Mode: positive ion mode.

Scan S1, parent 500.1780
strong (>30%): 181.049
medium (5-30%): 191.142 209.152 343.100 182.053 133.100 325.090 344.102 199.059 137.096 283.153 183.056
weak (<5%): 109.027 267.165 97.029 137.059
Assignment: C22H30NO12+; most likely C22H26O12 as [M+NH4]+. No structure assigned. Likely class: Tannins. Estimated probability 0.91. Elutes at 174 s.
Annotated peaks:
  m/z 97.029 C5H5O2+
  m/z 133.100 C10H13+
  m/z 137.059 C8H9O2+
  m/z 137.096 C9H13O+
  m/z 181.049 C9H9O4+
  m/z 191.142 C13H19O+
  m/z 199.059 C9H11O5+
  m/z 283.153 C15H23O5+
  m/z 325.090 C15H17O8+ (loss of C7H13NO4)
Ranked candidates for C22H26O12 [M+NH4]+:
  4-Hydroxy-2-methoxyphenol 1-O-(6-O-syringoyl)glucoside, COc1cc(O)ccc1OC1OC(COC(=O)c2cc(OC)c(O)c(OC)c2)C(O)C(O)C1O (0.23)
  COc1cc(OC2OC(COC(=O)c3cc(OC)c(O)c(OC)c3)C(O)C(O)C2O)ccc1O (0.12)
  none of these (0.65)

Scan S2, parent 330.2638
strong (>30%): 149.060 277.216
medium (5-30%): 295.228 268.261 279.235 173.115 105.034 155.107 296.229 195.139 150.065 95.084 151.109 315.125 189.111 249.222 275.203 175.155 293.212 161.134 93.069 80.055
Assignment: Ion formula C18H36NO4+; adduct and structure open. Estimated probability 0.93. Elutes at 324 s.
Annotated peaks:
  m/z 93.069 C7H9+
  m/z 105.034 C7H5O+
  m/z 149.060 C9H9O2+ (loss of C9H27NO2)
  m/z 155.107 C9H15O2+ (loss of C9H21NO2)
  m/z 189.111 C9H17O4+ (loss of C9H19N)
  m/z 249.222 C17H29O+ (loss of CH7NO3)
  m/z 277.216 C18H29O2+ (loss of 2 H2O + NH3)
  m/z 295.228 C18H31O3+ (loss of H2O + NH3)

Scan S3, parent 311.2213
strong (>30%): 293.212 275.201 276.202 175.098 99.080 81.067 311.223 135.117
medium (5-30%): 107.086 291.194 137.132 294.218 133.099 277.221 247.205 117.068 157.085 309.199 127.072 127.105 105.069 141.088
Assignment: Ion formula C18H31O4+; adduct and structure open. Estimated probability 0.94. Elutes at 301 s.
Annotated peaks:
  m/z 99.080 C6H11O+
  m/z 105.069 C8H9+
  m/z 107.086 C8H11+
  m/z 135.117 C10H15+ (loss of C8H16O4)
  m/z 137.132 C10H17+ (loss of C8H14O4)
  m/z 157.085 C8H13O3+ (loss of C10H18O)
  m/z 175.098 C8H15O4+ (loss of C10H16)
  m/z 247.205 C17H27O+ (loss of CH2O2 + H2O)
  m/z 275.201 C18H27O2+ (loss of 2 H2O)
  m/z 293.212 C18H29O3+ (loss of H2O)
  m/z 311.223 C18H31O4+ (precursor)

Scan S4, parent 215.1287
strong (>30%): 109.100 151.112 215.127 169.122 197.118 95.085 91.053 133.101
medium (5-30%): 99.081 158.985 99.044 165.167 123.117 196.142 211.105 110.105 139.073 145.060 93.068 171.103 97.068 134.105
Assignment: Ion formula C11H19O4+; adduct and structure open. Estimated probability 0.99. Elutes at 231 s.
Annotated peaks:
  m/z 95.085 C7H11+ (loss of C4H8O4)
  m/z 99.044 C5H7O2+ (loss of C6H12O2)
  m/z 99.081 C6H11O+ (loss of C5H8O3)
  m/z 109.100 C8H13+ (loss of C3H6O4)
  m/z 123.117 C9H15+ (loss of C2H4O4)
  m/z 133.101 C10H13+ (loss of CH6O4)
  m/z 151.112 C10H15O+ (loss of CH2O2 + H2O)
  m/z 169.122 C10H17O2+ (loss of CH2O2)
  m/z 197.118 C11H17O3+ (loss of H2O)
  m/z 215.127 C11H19O4+ (precursor)

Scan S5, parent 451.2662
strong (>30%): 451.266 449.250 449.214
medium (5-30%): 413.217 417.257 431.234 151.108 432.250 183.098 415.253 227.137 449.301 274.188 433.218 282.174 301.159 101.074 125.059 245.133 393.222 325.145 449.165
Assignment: No annotation. Elutes at 235 s.

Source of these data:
Sample origin: Homo sapiens
Mass spectrometer: maXis
Preparation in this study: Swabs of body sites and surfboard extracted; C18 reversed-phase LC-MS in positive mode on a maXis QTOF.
Material: skin swab: Mouth
Method: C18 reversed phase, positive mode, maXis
Project: Surferbiome Ireland
